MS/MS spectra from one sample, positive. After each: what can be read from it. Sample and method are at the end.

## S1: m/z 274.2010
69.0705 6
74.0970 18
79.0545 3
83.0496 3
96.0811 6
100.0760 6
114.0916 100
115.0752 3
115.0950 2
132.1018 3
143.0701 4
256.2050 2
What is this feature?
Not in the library, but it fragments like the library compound (CCCCCCCCC(=O)NCCCCCC(=O)O) offset by +1.9793 = +O -CH2. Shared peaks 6, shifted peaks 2. Formula C14H27NO4, [M+H]+. The formula is firmer than the structure. tR 215 s.
Peaks:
  m/z 69.0705 C5H9+
  m/z 79.0545 C6H7+ loss of C8H21NO4
  m/z 83.0496 C5H7O+ loss of C9H21NO3
  m/z 96.0811 C6H10N+ loss of C8H18O4
  m/z 114.0916 C6H12NO+ loss of C8H16O3
  m/z 132.1018 C6H14NO2+ loss of C8H14O2

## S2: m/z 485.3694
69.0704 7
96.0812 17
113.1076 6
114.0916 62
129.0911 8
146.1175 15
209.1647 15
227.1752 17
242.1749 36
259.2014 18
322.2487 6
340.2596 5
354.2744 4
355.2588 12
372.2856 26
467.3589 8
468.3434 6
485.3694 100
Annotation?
Ion C25H49N4O5+, likely [M+H]+ of C25H48N4O5; structure open. tR 216 s.
Peaks:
  m/z 69.0704 C5H9+
  m/z 96.0812 C6H10N+
  m/z 113.1076 C6H13N2+
  m/z 114.0916 C6H12NO+
  m/z 129.0911 C7H13O2+
  m/z 146.1175 C7H16NO2+
  m/z 209.1647 C12H21N2O+
  m/z 227.1752 C12H23N2O2+
  m/z 242.1749 C13H24NO3+
  m/z 259.2014 C13H27N2O3+
  m/z 340.2596 C18H34N3O3+ loss of C7H15NO2
  m/z 372.2856 C19H38N3O4+ loss of C6H11NO
  m/z 467.3589 C25H47N4O4+ loss of H2O
  m/z 468.3434 C25H46N3O5+ loss of NH3
  m/z 485.3694 C25H49N4O5+ precursor
Chance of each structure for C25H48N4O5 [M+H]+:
  COC(=O)CCCCCNC(=O)CCCCCNC(=O)CCCCCNC(=O)CCCCCN (in silico) 21%
  other 79%

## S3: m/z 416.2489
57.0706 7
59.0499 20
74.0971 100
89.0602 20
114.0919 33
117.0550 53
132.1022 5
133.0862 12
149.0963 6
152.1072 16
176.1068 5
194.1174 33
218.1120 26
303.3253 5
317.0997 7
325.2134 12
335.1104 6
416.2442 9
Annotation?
Ion formula C17H38NO10+; adduct and structure open. tR 216 s.
Peaks:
  m/z 57.0706 C4H9+
  m/z 59.0499 C3H7O+
  m/z 89.0602 C4H9O2+
  m/z 117.0550 C5H9O3+
  m/z 133.0862 C6H13O3+
  m/z 149.0963 C10H13O+
  m/z 152.1072 C9H14NO+
  m/z 176.1068 C11H14NO+
  m/z 194.1174 C11H16NO2+

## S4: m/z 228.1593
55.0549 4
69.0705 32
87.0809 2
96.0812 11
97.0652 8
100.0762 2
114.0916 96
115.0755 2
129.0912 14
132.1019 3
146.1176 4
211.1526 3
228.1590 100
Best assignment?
Ion formula C12H22NO3+; adduct and structure open. tR 217 s.
Peaks:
  m/z 69.0705 C5H9+ loss of C7H13NO3
  m/z 96.0812 C6H10N+ loss of C6H12O3
  m/z 97.0652 C6H9O+ loss of C6H13NO2
  m/z 114.0916 C6H12NO+ loss of C6H10O2
  m/z 129.0912 C7H13O2+ loss of C5H9NO
  m/z 228.1590 C12H22NO3+ precursor

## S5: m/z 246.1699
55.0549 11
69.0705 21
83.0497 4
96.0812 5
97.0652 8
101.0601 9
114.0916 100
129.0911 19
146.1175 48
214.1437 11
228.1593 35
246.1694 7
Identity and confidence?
Ion formula C12H24NO4+; adduct and structure open. tR 218 s.
Peaks:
  m/z 55.0549 C4H7+ loss of C8H17NO4
  m/z 69.0705 C5H9+ loss of C7H15NO4
  m/z 83.0497 C5H7O+ loss of C7H17NO3
  m/z 96.0812 C6H10N+ loss of C6H14O4
  m/z 97.0652 C6H9O+ loss of C6H15NO3
  m/z 101.0601 C5H9O2+ loss of C7H15NO2
  m/z 114.0916 C6H12NO+ loss of C6H12O3
  m/z 129.0911 C7H13O2+ loss of C5H11NO2
  m/z 146.1175 C7H16NO2+ loss of C5H8O2
  m/z 214.1437 C11H20NO3+ loss of CH4O
  m/z 228.1593 C12H22NO3+ loss of H2O
  m/z 246.1694 C12H24NO4+ precursor

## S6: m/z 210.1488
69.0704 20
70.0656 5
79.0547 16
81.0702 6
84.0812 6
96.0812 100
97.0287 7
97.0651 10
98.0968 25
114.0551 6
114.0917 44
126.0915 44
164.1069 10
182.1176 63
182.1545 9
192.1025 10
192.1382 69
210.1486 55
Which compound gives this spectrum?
Ion formula C12H20NO2+; adduct and structure open. tR 219 s.
Peaks:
  m/z 69.0704 C5H9+ loss of C7H11NO2
  m/z 70.0656 C4H8N+ loss of C8H12O2
  m/z 79.0547 C6H7+ loss of C6H13NO2
  m/z 81.0702 C6H9+ loss of C6H11NO2
  m/z 84.0812 C5H10N+ loss of C7H10O2
  m/z 96.0812 C6H10N+ loss of C6H10O2
  m/z 97.0287 C5H5O2+ loss of C7H15N
  m/z 97.0651 C6H9O+ loss of C6H11NO
  m/z 98.0968 C6H12N+ loss of C6H8O2
  m/z 114.0551 C5H8NO2+ loss of C7H12
  m/z 114.0917 C6H12NO+ loss of C6H8O
  m/z 126.0915 C7H12NO+ loss of C5H8O
  m/z 164.1069 C10H14NO+ loss of C2H6O
  m/z 182.1176 C10H16NO2+ loss of C2H4
  m/z 182.1545 C11H20NO+ loss of CO
  m/z 192.1382 C12H18NO+ loss of H2O
  m/z 210.1486 C12H20NO2+ precursor

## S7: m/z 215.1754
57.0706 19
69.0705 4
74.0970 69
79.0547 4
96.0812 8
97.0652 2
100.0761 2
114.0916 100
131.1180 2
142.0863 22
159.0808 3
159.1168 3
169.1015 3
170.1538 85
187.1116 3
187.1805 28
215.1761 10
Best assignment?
Ion C11H23N2O2+, likely [M+H]+ of C11H22N2O2; structure open. Class: Carboxylic acids and derivatives. tR 220 s.
Peaks:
  m/z 57.0706 C4H9+ loss of C7H14N2O2
  m/z 74.0970 C4H12N+ loss of C7H11NO2
  m/z 79.0547 C6H7+ loss of C5H16N2O2
  m/z 96.0812 C6H10N+ loss of C5H13NO2
  m/z 114.0916 C6H12NO+ loss of C5H11NO
  m/z 142.0863 C7H12NO2+ loss of C4H11N
  m/z 170.1538 C10H20NO+ loss of CH3NO
  m/z 187.1805 C10H23N2O+ loss of CO
  m/z 215.1761 C11H23N2O2+ precursor

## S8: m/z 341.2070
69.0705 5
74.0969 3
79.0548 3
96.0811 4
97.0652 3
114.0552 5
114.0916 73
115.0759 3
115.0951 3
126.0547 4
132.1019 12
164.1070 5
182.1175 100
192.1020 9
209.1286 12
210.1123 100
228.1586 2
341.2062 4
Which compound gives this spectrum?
Ion C17H29N2O5+, likely [M+H]+ of C17H28N2O5; structure open. tR 220 s.
Peaks:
  m/z 69.0705 C5H9+
  m/z 96.0811 C6H10N+
  m/z 114.0552 C5H8NO2+
  m/z 114.0916 C6H12NO+
  m/z 132.1019 C6H14NO2+
  m/z 164.1070 C10H14NO+ loss of C7H15NO4
  m/z 182.1175 C10H16NO2+ loss of C7H13NO3
  m/z 192.1020 C11H14NO2+ loss of C6H15NO3
  m/z 209.1286 C11H17N2O2+ loss of C6H12O3
  m/z 210.1123 C11H16NO3+ loss of C6H13NO2
  m/z 341.2062 C17H29N2O5+ precursor

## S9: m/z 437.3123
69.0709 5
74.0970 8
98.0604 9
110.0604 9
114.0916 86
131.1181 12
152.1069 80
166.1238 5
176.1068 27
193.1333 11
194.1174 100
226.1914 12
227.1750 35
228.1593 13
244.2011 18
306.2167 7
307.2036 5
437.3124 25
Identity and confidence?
Ion formula probably C23H41N4O4+. tR 221 s.
Peaks:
  m/z 69.0709 C5H9+
  m/z 74.0970 C4H12N+
  m/z 98.0604 C5H8NO+
  m/z 110.0604 C6H8NO+
  m/z 114.0916 C6H12NO+
  m/z 131.1181 C6H15N2O+
  m/z 152.1069 C9H14NO+
  m/z 166.1238 C10H16NO+
  m/z 176.1068 C11H14NO+
  m/z 193.1333 C11H17N2O+
  m/z 194.1174 C11H16NO2+
  m/z 226.1914 C12H24N3O+
  m/z 227.1750 C12H23N2O2+
  m/z 228.1593 C12H22NO3+
  m/z 437.3124 C23H41N4O4+ precursor

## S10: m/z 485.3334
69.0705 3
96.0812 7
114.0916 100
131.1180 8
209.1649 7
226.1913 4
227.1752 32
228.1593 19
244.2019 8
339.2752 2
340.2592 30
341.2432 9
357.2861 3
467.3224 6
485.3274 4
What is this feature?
Ion C24H45N4O6+, likely [M+H]+ of C24H44N4O6; structure open. tR 222 s.
Peaks:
  m/z 96.0812 C6H10N+
  m/z 114.0916 C6H12NO+
  m/z 131.1180 C6H15N2O+
  m/z 209.1649 C12H21N2O+
  m/z 227.1752 C12H23N2O2+
  m/z 228.1593 C12H22NO3+
  m/z 244.2019 C12H26N3O2+
  m/z 340.2592 C18H34N3O3+ loss of C6H11NO3

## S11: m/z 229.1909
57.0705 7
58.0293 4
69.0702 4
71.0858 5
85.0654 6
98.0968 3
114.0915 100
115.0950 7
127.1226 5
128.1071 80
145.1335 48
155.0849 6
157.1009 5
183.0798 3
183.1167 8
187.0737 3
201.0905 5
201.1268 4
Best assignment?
Ion C12H25N2O2+, likely [M+H]+ of C12H24N2O2; structure open. tR 225 s.
Peaks:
  m/z 57.0705 C4H9+ loss of C8H16N2O2
  m/z 71.0858 C5H11+ loss of C7H14N2O2
  m/z 85.0654 C5H9O+ loss of C7H16N2O
  m/z 114.0915 C6H12NO+ loss of C6H13NO
  m/z 127.1226 C7H15N2+ loss of C5H10O2
  m/z 128.1071 C7H14NO+ loss of C5H11NO
  m/z 145.1335 C7H17N2O+ loss of C5H8O

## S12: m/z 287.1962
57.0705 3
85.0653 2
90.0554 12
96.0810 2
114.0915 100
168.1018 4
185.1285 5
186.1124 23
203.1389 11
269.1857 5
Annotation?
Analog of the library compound (CCCCC(=O)NCCCCCC(=O)O); mass difference +71.0371, +C3H5NO. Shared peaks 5, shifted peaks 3. Formula C14H26N2O4, [M+H]+. The link is tentative. tR 225 s.
Peaks:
  m/z 57.0705 C4H9+
  m/z 85.0653 C5H9O+
  m/z 96.0810 C6H10N+ loss of C8H17NO4
  m/z 114.0915 C6H12NO+ loss of C8H15NO3
  m/z 168.1018 C9H14NO2+ loss of C5H13NO2
  m/z 185.1285 C9H17N2O2+ loss of C5H10O2
  m/z 203.1389 C9H19N2O3+ loss of C5H8O

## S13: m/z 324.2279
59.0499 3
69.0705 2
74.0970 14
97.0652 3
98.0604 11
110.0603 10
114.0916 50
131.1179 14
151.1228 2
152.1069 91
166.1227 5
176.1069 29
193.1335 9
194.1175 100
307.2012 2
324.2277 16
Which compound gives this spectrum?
Ion formula C17H30N3O3+; adduct and structure open. tR 226 s.
Peaks:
  m/z 74.0970 C4H12N+
  m/z 98.0604 C5H8NO+
  m/z 110.0603 C6H8NO+
  m/z 114.0916 C6H12NO+
  m/z 131.1179 C6H15N2O+ loss of C11H15NO2
  m/z 152.1069 C9H14NO+ loss of C8H16N2O2
  m/z 166.1227 C10H16NO+ loss of C7H14N2O2
  m/z 176.1069 C11H14NO+ loss of C6H16N2O2
  m/z 193.1335 C11H17N2O+ loss of C6H13NO2
  m/z 194.1175 C11H16NO2+ loss of C6H14N2O
  m/z 324.2277 C17H30N3O3+ precursor

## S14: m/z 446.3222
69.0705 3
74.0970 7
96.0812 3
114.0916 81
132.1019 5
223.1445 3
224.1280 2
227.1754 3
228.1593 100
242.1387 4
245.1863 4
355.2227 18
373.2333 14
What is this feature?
Ion C22H44N3O6+, likely [M+NH4]+ of C22H40N2O6; structure open. tR 227 s.
Peaks:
  m/z 74.0970 C4H12N+
  m/z 114.0916 C6H12NO+
  m/z 132.1019 C6H14NO2+
  m/z 228.1593 C12H22NO3+
  m/z 242.1387 C12H20NO4+
  m/z 373.2333 C18H33N2O6+ loss of C4H11N
Chance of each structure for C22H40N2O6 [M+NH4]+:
  CC(C)(C)OC(=O)CCCCC(=O)NCCCCCC(=O)NCCCCCC(=O)O (in silico) 14%
  other 86%

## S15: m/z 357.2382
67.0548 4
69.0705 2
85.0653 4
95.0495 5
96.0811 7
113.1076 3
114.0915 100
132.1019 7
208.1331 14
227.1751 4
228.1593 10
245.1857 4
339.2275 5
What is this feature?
Ion C18H33N2O5+, likely [M+H]+ of C18H32N2O5; structure open. Class: Fatty Acyls. tR 231 s.
Peaks:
  m/z 67.0548 C5H7+
  m/z 95.0495 C6H7O+
  m/z 96.0811 C6H10N+
  m/z 114.0915 C6H12NO+
  m/z 132.1019 C6H14NO2+
  m/z 208.1331 C12H18NO2+ loss of C6H15NO3
  m/z 228.1593 C12H22NO3+ loss of C6H11NO2
Chance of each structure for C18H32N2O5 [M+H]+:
  CC(=O)CCCC(=O)NCCCCCC(=O)NCCCCCC(=O)O (in silico) 19%
  other 81%

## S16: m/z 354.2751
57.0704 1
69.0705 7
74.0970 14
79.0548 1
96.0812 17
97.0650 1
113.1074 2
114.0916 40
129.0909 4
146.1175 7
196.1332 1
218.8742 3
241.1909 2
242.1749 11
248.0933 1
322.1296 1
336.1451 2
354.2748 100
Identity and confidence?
Ion formula probably C19H36N3O3+. tR 231 s.
Peaks:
  m/z 69.0705 C5H9+
  m/z 74.0970 C4H12N+
  m/z 96.0812 C6H10N+
  m/z 113.1074 C6H13N2+
  m/z 114.0916 C6H12NO+
  m/z 129.0909 C7H13O2+
  m/z 146.1175 C7H16NO2+
  m/z 241.1909 C13H25N2O2+ loss of C6H11NO
  m/z 242.1749 C13H24NO3+ loss of C6H12N2
  m/z 354.2748 C19H36N3O3+ precursor

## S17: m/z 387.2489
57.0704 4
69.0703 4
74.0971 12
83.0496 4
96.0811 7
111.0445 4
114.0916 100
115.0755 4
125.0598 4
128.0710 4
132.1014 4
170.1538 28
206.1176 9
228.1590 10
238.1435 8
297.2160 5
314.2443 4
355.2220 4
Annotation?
Ion C19H35N2O6+, likely [M+H]+ of C19H34N2O6; structure open. tR 232 s.
Peaks:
  m/z 74.0971 C4H12N+
  m/z 83.0496 C5H7O+
  m/z 96.0811 C6H10N+
  m/z 111.0445 C6H7O2+
  m/z 114.0916 C6H12NO+
  m/z 115.0755 C6H11O2+
  m/z 125.0598 C7H9O2+
  m/z 128.0710 C6H10NO2+
  m/z 132.1014 C6H14NO2+
  m/z 170.1538 C10H20NO+
  m/z 206.1176 C12H16NO2+ loss of C7H19NO4
  m/z 228.1590 C12H22NO3+ loss of C7H13NO3
  m/z 238.1435 C13H20NO3+ loss of C6H15NO3

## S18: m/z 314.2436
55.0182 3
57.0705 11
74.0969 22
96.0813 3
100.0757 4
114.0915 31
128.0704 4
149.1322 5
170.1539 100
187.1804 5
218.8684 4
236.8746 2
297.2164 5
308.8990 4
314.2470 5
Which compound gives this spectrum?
Ion formula C16H32N3O3+; adduct and structure open. tR 233 s.
Peaks:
  m/z 57.0705 C4H9+
  m/z 74.0969 C4H12N+
  m/z 100.0757 C5H10NO+
  m/z 114.0915 C6H12NO+
  m/z 128.0704 C6H10NO2+ loss of C10H22N2O
  m/z 149.1322 C11H17+ loss of C5H15N3O3
  m/z 170.1539 C10H20NO+ loss of C6H12N2O2
  m/z 187.1804 C10H23N2O+ loss of C6H9NO2
  m/z 314.2470 C16H32N3O3+ precursor

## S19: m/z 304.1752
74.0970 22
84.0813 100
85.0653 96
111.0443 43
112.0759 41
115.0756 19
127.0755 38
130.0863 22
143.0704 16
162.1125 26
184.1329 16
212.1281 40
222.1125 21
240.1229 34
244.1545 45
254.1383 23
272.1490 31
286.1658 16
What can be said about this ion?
Ion C14H26NO6+, likely [M+H]+ of C14H25NO6; structure open. tR 234 s.
Peaks:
  m/z 74.0970 C4H12N+
  m/z 84.0813 C5H10N+
  m/z 85.0653 C5H9O+
  m/z 111.0443 C6H7O2+ loss of C8H19NO4
  m/z 112.0759 C6H10NO+ loss of C8H16O5
  m/z 115.0756 C6H11O2+ loss of C8H15NO4
  m/z 127.0755 C7H11O2+ loss of C7H15NO4
  m/z 130.0863 C6H12NO2+ loss of C8H14O4
  m/z 143.0704 C7H11O3+ loss of C7H15NO3
  m/z 162.1125 C7H16NO3+ loss of C7H10O3
  m/z 184.1329 C10H18NO2+ loss of C4H8O4
  m/z 212.1281 C11H18NO3+ loss of C3H8O3
  m/z 222.1125 C12H16NO3+ loss of C2H10O3
  m/z 240.1229 C12H18NO4+ loss of C2H8O2
  m/z 244.1545 C12H22NO4+ loss of C2H4O2
  m/z 272.1490 C13H22NO5+ loss of CH4O
  m/z 286.1658 C14H24NO5+ loss of H2O

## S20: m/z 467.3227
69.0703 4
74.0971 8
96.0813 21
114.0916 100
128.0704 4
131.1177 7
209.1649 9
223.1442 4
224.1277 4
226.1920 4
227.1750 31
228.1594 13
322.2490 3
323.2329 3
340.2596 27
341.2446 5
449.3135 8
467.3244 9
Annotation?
Ion formula C24H43N4O5+; adduct and structure open. tR 236 s.
Peaks:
  m/z 69.0703 C5H9+
  m/z 74.0971 C4H12N+
  m/z 96.0813 C6H10N+
  m/z 114.0916 C6H12NO+
  m/z 128.0704 C6H10NO2+
  m/z 131.1177 C6H15N2O+
  m/z 209.1649 C12H21N2O+
  m/z 223.1442 C12H19N2O2+
  m/z 228.1594 C12H22NO3+
  m/z 340.2596 C18H34N3O3+ loss of C6H9NO2
  m/z 341.2446 C18H33N2O4+ loss of C6H10N2O
  m/z 449.3135 C24H41N4O4+ loss of H2O
  m/z 467.3244 C24H43N4O5+ precursor

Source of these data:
Source given for the study: environmental samples
MS platform: Q Exactive
Depth: 5m
Method: LC-MS/MS positive mode, Q Exactive
Material: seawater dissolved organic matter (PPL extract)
Time: start (T0)
Setting: shipboard incubation experiment
Project: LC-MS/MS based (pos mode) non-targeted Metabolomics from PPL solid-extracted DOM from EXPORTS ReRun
